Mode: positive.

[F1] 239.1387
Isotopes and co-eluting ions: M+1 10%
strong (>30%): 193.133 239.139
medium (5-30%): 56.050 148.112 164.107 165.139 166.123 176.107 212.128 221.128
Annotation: Composition C12H19N2O3+; not identified further. Estimated probability 0.98. Eluted at 9.2 min. CE 35.
Peak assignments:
56.050 C3H6N+
148.112 C10H14N+ loss of C2H5NO3
164.107 C10H14NO+ loss of C2H5NO2
165.139 C10H17N2+ loss of C2H2O3
166.123 C10H16NO+ loss of C2H3NO2
176.107 C11H14NO+ loss of CH5NO2
193.133 C11H17N2O+ loss of CH2O2
212.128 C11H18NO3+ loss of HCN
221.128 C12H17N2O2+ loss of H2O
239.139 C12H19N2O3+ precursor
Chance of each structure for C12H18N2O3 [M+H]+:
O=C(O)C1C2CNCC(C2)C2CCCC(=O)N21: 4%
2-amino-6-(2-formyl-5-methylpyrrol-1-yl)hexanoic acid, Cc1ccc(C=O)n1CCCCC(N)C(=O)O (in silico): 4%
O=C(O)C1CC2(CN1)CC1(CCCC1)NC2=O: 3%
none of these: 89%

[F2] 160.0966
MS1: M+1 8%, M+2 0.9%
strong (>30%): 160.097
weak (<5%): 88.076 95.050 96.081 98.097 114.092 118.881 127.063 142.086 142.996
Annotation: C7H14NO3+; most likely C7H13NO3 as [M+H]+. No structure assigned. Likely class: Carboxylic acids and derivatives. Estimated probability 0.79. Eluted at 9.3 min. CE 35.
Peak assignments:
88.076 C4H10NO+ loss of C3H4O2
95.050 C6H7O+ loss of CH7NO2
96.081 C6H10N+ loss of CH2O2 + H2O
98.097 C6H12N+ loss of CH2O3
114.092 C6H12NO+ loss of CH2O2
142.086 C7H12NO2+ loss of H2O
160.097 C7H14NO3+ precursor
Chance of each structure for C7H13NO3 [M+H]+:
Betonicine, C[N+]1(C)CC(O)CC1C(=O)[O-]: 34%
4-hydroxy-1-methylpiperidine-2-carboxylic acid, CN1CCC(O)CC1C(=O)O: 6%
1-ethyl-4-hydroxypyrrolidine-2-carboxylic acid, CCN1CC(O)CC1C(=O)O: 4%
none of these: 56%

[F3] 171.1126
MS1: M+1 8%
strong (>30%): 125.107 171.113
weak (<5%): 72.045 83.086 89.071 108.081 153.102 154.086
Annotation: C8H15N2O2+; most likely C8H14N2O2 as [M+H]+. No structure assigned. Likely class: Carboxylic acids and derivatives. Estimated probability 0.85. Eluted at 9.3 min. CE 35.
Peak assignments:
72.045 C3H6NO+ loss of C5H9NO
89.071 C3H9N2O+ loss of C5H6O
125.107 C7H13N2+ loss of CH2O2
154.086 C8H12NO2+ loss of NH3
171.113 C8H15N2O2+ precursor

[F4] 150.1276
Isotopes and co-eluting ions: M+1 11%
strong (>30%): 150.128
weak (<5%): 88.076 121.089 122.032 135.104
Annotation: Composition C10H16N+; not identified further. Estimated probability 0.99. Eluted at 9.4 min. CE 35.
Peak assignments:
121.089 C8H11N+•
135.104 C9H13N+•
150.128 C10H16N+ precursor

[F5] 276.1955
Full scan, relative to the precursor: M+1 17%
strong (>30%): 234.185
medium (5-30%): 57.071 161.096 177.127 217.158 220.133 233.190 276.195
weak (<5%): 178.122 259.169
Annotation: Composition C17H26NO2+; not identified further. Estimated probability 0.93. Eluted at 9.4 min. CE 35.
Peak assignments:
57.071 C4H9+
161.096 C11H13O+
177.127 C12H17O+ loss of C5H9NO
178.122 C11H16NO+ loss of C6H10O
217.158 C15H21O+ loss of C2H5NO
220.133 C13H18NO2+ loss of C4H8
233.190 C16H25O+ loss of HNCO
234.185 C15H24NO+ loss of C2H2O
276.195 C17H26NO2+ precursor
Chance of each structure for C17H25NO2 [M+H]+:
CC(C)(C)c1cc(C2CC(=O)N2)cc(C(C)(C)C)c1O (in silico): 10%
3-(3,5-ditert-butyl-2-hydroxyphenyl)prop-2-enamide, CC(C)(C)c1cc(C=CC(N)=O)c(O)c(C(C)(C)C)c1: 3%
none of these: 87%

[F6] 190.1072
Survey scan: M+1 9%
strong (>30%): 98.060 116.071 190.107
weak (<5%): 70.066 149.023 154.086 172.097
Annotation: Composition C8H16NO4+; not identified further. Estimated probability 1.00. Eluted at 9.4 min. CE 35.
Peak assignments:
70.066 C4H8N+
98.060 C5H8NO+ loss of C3H8O3
116.071 C5H10NO2+ loss of C3H6O2
190.107 C8H16NO4+ precursor

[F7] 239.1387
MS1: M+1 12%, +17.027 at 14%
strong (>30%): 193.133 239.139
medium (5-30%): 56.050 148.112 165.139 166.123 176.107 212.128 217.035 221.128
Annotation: Composition C12H19N2O3+; not identified further. Likely class: Carboxylic acids and derivatives. Estimated probability 0.98. Eluted at 9.4 min. CE 35.
Peak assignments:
56.050 C3H6N+
148.112 C10H14N+ loss of C2H5NO3
165.139 C10H17N2+ loss of C2H2O3
166.123 C10H16NO+ loss of C2H3NO2
176.107 C11H14NO+ loss of CH5NO2
193.133 C11H17N2O+ loss of CH2O2
212.128 C11H18NO3+ loss of HCN
221.128 C12H17N2O2+ loss of H2O
239.139 C12H19N2O3+ precursor
Chance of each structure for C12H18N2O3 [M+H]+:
O=C(O)C1C2CNCC(C2)C2CCCC(=O)N21: 4%
2-amino-6-(2-formyl-5-methylpyrrol-1-yl)hexanoic acid, Cc1ccc(C=O)n1CCCCC(N)C(=O)O (in silico): 4%
O=C(O)C1CC2(CN1)CC1(CCCC1)NC2=O: 3%
none of these: 89%

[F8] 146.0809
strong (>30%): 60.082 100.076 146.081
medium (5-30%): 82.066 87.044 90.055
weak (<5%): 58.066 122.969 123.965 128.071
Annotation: C6H12NO3+; most likely C6H11NO3 as [M+H]+. No structure assigned. Likely class: Carboxylic acids and derivatives. Estimated probability 0.93. Eluted at 9.4 min. CE 35.
Peak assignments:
60.082 C3H10N+ loss of C3H2O3
82.066 C5H8N+ loss of CH2O2 + H2O
87.044 C4H7O2+ loss of C2H5NO
90.055 C3H8NO2+ loss of C3H4O
100.076 C5H10NO+ loss of CH2O2
146.081 C6H12NO3+ precursor
Chance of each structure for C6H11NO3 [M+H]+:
CN1CC(O)CC1C(=O)O: 30%
O=C(O)C1CCC(O)CN1: 9%
none of these: 61%

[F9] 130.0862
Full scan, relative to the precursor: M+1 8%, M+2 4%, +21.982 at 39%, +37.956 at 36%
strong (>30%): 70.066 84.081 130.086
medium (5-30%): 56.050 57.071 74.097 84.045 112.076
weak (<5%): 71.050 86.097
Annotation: C6H12NO2+; most likely C6H11NO2 as [M+H]+. No structure assigned. Estimated probability 0.96. Eluted at 9.5 min. CE 35.
Peak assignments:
56.050 C3H6N+ loss of C3H6O2
57.071 C4H9+ loss of C2H3NO2
70.066 C4H8N+ loss of C2H4O2
74.097 C4H12N+ loss of C2O2
84.045 C4H6NO+ loss of C2H6O
84.081 C5H10N+ loss of CH2O2
112.076 C6H10NO+ loss of H2O
130.086 C6H12NO2+ precursor

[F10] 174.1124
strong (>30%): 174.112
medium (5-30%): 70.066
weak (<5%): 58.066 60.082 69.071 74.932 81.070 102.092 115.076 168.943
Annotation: Composition C8H16NO3+; not identified further. Estimated probability 0.99. Eluted at 9.5 min. CE 35.
Peak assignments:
58.066 C3H8N+
60.082 C3H10N+
69.071 C5H9+
70.066 C4H8N+
81.070 C6H9+ loss of C2H7NO3
102.092 C5H12NO+ loss of C3H4O2
115.076 C6H11O2+ loss of C2H5NO
174.112 C8H16NO3+ precursor

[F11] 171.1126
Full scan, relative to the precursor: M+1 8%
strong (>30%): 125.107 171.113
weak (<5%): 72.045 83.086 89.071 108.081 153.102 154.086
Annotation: C8H15N2O2+; most likely C8H14N2O2 as [M+H]+. No structure assigned. Likely class: Carboxylic acids and derivatives. Estimated probability 0.85. Eluted at 9.5 min. CE 35.
Peak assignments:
72.045 C3H6NO+ loss of C5H9NO
89.071 C3H9N2O+ loss of C5H6O
125.107 C7H13N2+ loss of CH2O2
154.086 C8H12NO2+ loss of NH3
171.113 C8H15N2O2+ precursor

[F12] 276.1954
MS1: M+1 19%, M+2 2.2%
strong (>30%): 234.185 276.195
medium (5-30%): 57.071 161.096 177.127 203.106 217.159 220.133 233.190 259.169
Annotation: Composition C17H26NO2+; not identified further. Estimated probability 0.93. Eluted at 9.6 min. CE 35.
Peak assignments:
57.071 C4H9+
161.096 C11H13O+
177.127 C12H17O+ loss of C5H9NO
203.106 C13H15O2+ loss of C4H11N
217.159 C15H21O+ loss of C2H5NO
220.133 C13H18NO2+ loss of C4H8
233.190 C16H25O+ loss of HNCO
234.185 C15H24NO+ loss of C2H2O
259.169 C17H23O2+ loss of NH3
276.195 C17H26NO2+ precursor
Chance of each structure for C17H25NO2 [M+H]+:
CC(C)(C)c1cc(C2CC(=O)N2)cc(C(C)(C)C)c1O (in silico): 10%
3-(3,5-ditert-butyl-2-hydroxyphenyl)prop-2-enamide, CC(C)(C)c1cc(C=CC(N)=O)c(O)c(C(C)(C)C)c1: 3%
none of these: 87%

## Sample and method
MS platform: Q Exactive
Sample: dose: 90 nM; treatment: 13C7,15N-labelled homarine; time: 96 hours; setting: Puget Sound seawater, 8 m depth, summer; method: HILIC positive mode DDA; latitude and longitude as deposited: 48.15 N, 123.01 W; material: marine particulate matter on filter
Data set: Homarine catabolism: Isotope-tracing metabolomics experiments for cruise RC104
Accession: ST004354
